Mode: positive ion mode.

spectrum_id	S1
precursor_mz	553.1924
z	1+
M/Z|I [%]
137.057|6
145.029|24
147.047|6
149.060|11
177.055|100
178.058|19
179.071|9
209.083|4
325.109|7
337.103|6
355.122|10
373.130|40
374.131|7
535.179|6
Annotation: Ion C26H33O13+, likely [M+H]+ of C26H32O13; structure open. RT 132 s.

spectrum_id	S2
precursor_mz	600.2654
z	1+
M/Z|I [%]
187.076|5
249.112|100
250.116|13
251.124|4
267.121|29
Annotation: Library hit: Lyoniresinol 9'-glucoside; C28H38O13; [M+NH4]+; COc1cc(C2c3c(cc(OC)c(O)c3OC)CC(CO)C2COC2OC(CO)C(O)C(O)C2O)cc(OC)c1O. Ambiguous: COc1cc(C2c3cc(OC)c(OC4OC(CO)C(O)C(O)C4O)c(OC)c3CC(CO)C2CO)cc(OC)c1O fits too. Compound class: Lignans, neolignans and related compounds / Lignan glycosides. RT 157 s.

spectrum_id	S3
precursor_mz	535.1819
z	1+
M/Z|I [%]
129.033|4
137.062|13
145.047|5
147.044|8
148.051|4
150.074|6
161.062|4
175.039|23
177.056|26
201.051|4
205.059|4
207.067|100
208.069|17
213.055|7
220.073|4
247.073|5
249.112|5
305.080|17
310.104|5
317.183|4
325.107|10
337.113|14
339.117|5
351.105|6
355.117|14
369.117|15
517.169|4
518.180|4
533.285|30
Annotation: The ion is C26H31O12+. RT 164 s.
Candidates for C26H30O12 [M+H]+, with the chance of each: COC(=O)Cc1ccc(OC2OC(COC(=O)C=Cc3cc(OC)c(O)c(OC)c3)C(O)C(O)C2O)cc1, p=12%; not listed, p=88%

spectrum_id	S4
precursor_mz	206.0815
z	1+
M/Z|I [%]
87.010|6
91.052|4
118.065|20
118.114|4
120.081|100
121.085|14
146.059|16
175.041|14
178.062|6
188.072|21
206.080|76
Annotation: The ion is C11H12NO3+. Possibly formed in the source. RT 126 s.

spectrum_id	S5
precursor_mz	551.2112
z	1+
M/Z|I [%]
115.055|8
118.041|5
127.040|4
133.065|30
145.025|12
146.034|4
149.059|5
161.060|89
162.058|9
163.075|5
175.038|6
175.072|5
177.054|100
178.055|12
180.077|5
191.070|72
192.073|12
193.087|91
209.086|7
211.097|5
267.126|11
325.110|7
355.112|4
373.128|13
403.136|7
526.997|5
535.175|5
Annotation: Tentative composition C27H35O12+. RT 135 s.

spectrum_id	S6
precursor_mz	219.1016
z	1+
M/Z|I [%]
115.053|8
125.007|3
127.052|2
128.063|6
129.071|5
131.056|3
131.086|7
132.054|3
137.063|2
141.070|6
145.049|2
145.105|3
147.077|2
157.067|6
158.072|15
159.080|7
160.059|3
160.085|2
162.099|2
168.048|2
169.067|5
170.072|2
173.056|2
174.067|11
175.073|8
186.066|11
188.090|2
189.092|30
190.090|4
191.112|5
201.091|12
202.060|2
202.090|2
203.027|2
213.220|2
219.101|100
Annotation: The ion is C13H15O3+. RT 159 s.

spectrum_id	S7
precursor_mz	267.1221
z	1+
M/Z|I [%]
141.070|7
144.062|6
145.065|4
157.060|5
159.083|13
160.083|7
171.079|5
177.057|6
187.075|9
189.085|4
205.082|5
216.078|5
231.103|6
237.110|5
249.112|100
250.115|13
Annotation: Ion C14H19O5+, likely [M+H]+ of C14H18O5; structure open. RT 138 s.

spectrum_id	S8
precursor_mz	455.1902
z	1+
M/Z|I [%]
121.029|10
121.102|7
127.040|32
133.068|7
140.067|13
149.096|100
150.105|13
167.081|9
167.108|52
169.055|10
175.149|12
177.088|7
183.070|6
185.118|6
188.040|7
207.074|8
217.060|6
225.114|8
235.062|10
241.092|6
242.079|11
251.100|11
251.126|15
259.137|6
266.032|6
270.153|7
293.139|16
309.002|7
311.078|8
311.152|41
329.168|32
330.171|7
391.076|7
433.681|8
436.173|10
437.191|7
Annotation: The ion is C22H31O10+. RT 155 s.

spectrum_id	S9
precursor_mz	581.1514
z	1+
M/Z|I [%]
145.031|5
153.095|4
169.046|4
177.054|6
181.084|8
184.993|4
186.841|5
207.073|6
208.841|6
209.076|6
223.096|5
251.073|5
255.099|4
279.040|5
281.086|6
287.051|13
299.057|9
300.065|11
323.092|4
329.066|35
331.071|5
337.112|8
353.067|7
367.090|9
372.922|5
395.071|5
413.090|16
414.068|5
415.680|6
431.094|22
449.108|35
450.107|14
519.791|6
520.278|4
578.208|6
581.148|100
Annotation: The ion is C26H29O15+. RT 136 s.

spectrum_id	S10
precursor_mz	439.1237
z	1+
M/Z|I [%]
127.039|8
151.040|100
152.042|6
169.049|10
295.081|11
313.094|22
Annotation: Ion C20H23O11+, likely [M+H]+ of C20H22O11; structure open. RT 128 s.
Candidates for C20H22O11 [M+H]+, with the chance of each: COc1cc(C(=O)OCC2OC(Oc3cc(O)cc(O)c3)C(O)C(O)C2O)ccc1O, p=24%; COc1cc(C(=O)OCC2OC(Oc3c(C)occc3=O)C(O)C(O)C2O)ccc1O (in silico), p=15%; not listed, p=61%

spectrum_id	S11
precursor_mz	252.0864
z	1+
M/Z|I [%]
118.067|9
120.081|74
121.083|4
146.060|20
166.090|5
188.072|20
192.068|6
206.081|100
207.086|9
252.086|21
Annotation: The ion is C12H14NO5+. Class: Carboxylic acids and derivatives. RT 125 s.

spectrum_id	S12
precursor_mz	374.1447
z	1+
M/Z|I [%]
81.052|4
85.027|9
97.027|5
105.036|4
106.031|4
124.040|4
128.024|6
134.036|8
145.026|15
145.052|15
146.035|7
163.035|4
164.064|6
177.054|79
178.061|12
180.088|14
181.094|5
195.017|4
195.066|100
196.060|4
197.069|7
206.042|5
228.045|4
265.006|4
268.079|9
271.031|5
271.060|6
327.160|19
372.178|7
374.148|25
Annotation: Ion C16H24NO9+, likely [M+NH4]+ of C16H20O9; structure open. RT 109 s.
Candidates for C16H20O9 [M+NH4]+, with the chance of each: COc1cc(C=CC(=O)O)ccc1OC1OC(CO)C(O)C(O)C1O, p=7%; COc1ccc(C=CC(=O)O)cc1OC1OC(CO)C(O)C(O)C1O, p=5%; Feruloyl Hexoside, COc1cc(C=CC(=O)OC2OC(CO)C(O)C(O)C2O)ccc1O, p=4%; not listed, p=84%

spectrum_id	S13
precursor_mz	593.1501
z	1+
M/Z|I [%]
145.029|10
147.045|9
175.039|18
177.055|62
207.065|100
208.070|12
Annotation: Ion C27H29O15+, likely [M+H]+ of C27H28O15; structure open. Class: Organooxygen compounds. RT 146 s.

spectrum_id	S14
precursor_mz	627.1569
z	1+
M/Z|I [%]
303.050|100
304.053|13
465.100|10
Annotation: [M+H]+ of C27H30O17: Quercetin 3-O-sophoroside, O=c1c(OC2OC(CO)C(O)C(O)C2OC2OC(CO)C(O)C(O)C2O)c(-c2ccc(O)c(O)c2)oc2cc(O)cc(O)c12, or an isomer much like it. RT 131 s.
Candidates for C27H30O17 [M+H]+, with the chance of each: q-Gal-glu, O=c1c(OC2OC(CO)C(O)C(O)C2O)c(-c2ccc(O)c(O)c2)oc2cc(OC3OC(CO)C(O)C(O)C3O)cc(O)c12, p=24%; Quercetin 3-gentiobioside, O=c1c(OC2OC(COC3OC(CO)C(O)C(O)C3O)C(O)C(O)C2O)c(-c2ccc(O)c(O)c2)oc2cc(O)cc(O)c12, p=7%; Quercetin 3-O-sophoroside, O=c1c(OC2OC(CO)C(O)C(O)C2OC2OC(CO)C(O)C(O)C2O)c(-c2ccc(O)c(O)c2)oc2cc(O)cc(O)c12, p=7%; Quercetin-3,4'-O-di-beta-glucoside, O=c1c(OC2OC(CO)C(O)C(O)C2O)c(-c2ccc(OC3OC(CO)C(O)C(O)C3O)c(O)c2)oc2cc(O)cc(O)c12, p=4%; Quercetin 3-beta-laminaribioside, O=c1c(OC2OC(CO)C(O)C(OC3OC(CO)C(O)C(O)C3O)C2O)c(-c2ccc(O)c(O)c2)oc2cc(O)cc(O)c12, p=4%; not listed, p=54%

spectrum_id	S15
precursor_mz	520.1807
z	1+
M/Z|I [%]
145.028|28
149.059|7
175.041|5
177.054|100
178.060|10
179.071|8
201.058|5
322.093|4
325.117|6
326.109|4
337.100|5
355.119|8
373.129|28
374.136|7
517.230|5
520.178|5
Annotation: The ion is C25H30NO11+. RT 139 s.

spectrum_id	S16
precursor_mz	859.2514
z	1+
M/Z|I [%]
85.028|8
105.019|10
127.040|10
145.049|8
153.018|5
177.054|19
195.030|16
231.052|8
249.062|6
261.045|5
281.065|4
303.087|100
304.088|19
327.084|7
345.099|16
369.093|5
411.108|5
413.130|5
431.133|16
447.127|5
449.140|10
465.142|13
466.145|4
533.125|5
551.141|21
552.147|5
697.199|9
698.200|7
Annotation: Ion C37H47O23+, likely [M+H]+ of C37H46O23; structure open. Class: Flavonoids. RT 153 s.

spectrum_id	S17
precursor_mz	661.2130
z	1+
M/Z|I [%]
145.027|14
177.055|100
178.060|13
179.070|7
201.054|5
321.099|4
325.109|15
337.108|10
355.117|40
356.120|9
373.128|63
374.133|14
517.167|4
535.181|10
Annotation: The ion is C32H37O15+. RT 162 s.

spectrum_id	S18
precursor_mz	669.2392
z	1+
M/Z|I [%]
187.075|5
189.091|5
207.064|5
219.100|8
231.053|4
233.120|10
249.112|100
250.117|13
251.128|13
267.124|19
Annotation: Ion C31H41O16+, likely [M+H]+ of C31H40O16; structure open. RT 153 s.
Candidates for C31H40O16 [M+H]+, with the chance of each: COc1cc(C2c3c(cc(OC)c(O)c3OC)CC(CO)C2COC2OC(COC(=O)CC(=O)O)C(O)C(O)C2O)cc(OC)c1O (in silico), p=16%; COc1cc(C2c3c(cc(OC)c(O)c3OC)CC(COC3OC(COC(=O)CC(=O)O)C(O)C(O)C3O)C2CO)cc(OC)c1O (in silico), p=4%; not listed, p=80%

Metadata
Source: Citrus sinensis
MS platform: maXis 4G
Study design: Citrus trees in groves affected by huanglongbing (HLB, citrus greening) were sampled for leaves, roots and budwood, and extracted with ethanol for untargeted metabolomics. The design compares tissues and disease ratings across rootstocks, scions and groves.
Preparation in this study: Plant tissue extracted with ethanol; LC-MS on a Bruker maXis 4G QTOF, samples run in plates.
Strain: Valencia
Hlb disease rating: 2.5
Health: Unclassified
Genotype: rootstock: Swingle
Material: Budwood
Study: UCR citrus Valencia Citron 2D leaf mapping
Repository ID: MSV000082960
